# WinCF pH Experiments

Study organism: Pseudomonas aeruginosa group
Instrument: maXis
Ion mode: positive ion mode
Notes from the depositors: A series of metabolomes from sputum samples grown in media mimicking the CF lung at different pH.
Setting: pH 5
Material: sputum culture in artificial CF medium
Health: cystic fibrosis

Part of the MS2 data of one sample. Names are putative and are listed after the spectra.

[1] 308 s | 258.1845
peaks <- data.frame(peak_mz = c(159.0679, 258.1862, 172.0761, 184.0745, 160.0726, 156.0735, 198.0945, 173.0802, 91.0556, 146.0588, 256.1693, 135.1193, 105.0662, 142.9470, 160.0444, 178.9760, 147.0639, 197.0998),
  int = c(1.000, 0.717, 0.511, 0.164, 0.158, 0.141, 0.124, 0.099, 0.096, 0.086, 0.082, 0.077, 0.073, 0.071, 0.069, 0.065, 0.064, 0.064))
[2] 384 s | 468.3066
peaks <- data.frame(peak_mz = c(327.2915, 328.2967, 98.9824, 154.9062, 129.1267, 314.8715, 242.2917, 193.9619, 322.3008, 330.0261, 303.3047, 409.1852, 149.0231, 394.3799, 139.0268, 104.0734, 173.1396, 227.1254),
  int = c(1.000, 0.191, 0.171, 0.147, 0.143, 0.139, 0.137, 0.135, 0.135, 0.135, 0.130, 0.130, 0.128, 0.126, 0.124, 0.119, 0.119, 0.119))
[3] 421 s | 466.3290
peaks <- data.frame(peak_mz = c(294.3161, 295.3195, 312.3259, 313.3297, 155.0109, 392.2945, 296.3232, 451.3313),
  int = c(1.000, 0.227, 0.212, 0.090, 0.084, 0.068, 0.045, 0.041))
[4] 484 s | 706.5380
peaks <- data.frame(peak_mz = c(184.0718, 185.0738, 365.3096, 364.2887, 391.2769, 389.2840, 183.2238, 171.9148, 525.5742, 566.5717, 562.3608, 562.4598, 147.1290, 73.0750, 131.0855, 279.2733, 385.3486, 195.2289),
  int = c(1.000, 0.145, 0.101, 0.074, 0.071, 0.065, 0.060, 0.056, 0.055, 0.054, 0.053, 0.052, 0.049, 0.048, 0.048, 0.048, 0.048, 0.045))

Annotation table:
1 (258.1845): C17H24NO+; most likely C17H23NO as [M+H]+. No structure assigned. Class: Quinolines and derivatives.
Structure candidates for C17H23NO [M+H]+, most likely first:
  2-n-octyl-4-hydroxyquinoline, CCCCCCCCc1cc(=O)c2ccccc2[nH]1: 30%
  2-(5-methylheptyl)-1H-quinolin-4-one, CCC(C)CCCCc1cc(=O)c2ccccc2[nH]1: 12%
  2-(6-methylheptyl)-1H-quinolin-4-one, CC(C)CCCCCc1cc(=O)c2ccccc2[nH]1: 5%
  2-(4-methylheptyl)-1H-quinolin-4-one, CCCC(C)CCCc1cc(=O)c2ccccc2[nH]1: 4%
  not listed: 49%
Fragment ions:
  159.0679 C10H9NO+•
  172.0761 C11H10NO+ (loss of C6H14)
  258.1862 precursor
2 (468.3066): Fragments are those of a lysophosphatidylethanolamine. Mass fits LPE 17:0, C22H46NO7P, as [M+H]+. Branching and the place of the chain on the backbone are not determined.
Fragment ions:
  129.1267 C8H17O+
  139.0268 C6H5NO3+•
  149.0231 C8H5O3+
3 (466.3290): C23H49NO6P+; most likely C23H48NO6P as [M+H]+. No structure assigned. Class: Glycerophospholipids.
Structure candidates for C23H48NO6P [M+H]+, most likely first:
  CCCCCCCCC=CCCCCCCCCNCCOP(=O)(O)OCC(O)CO (in silico): 9%
  not listed: 91%
Fragment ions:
  155.0109 C3H8O5P+
  294.3161 C20H40N+
  312.3259 C20H42NO+
  392.2945 C20H43NO4P+ (loss of C3H6O2)
4 (706.5380): PC 30:0, C38H76NO8P, [M+H]+; phosphatidylcholine by its class-specific fragments. Only the total of carbons and double bonds is known.
Fragment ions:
  131.0855 C10H11+
  184.0718 C9H12O4+•
  365.3096 C26H39N+•
  385.3486 C27H45O+
  562.4598 C31H65NO5P+
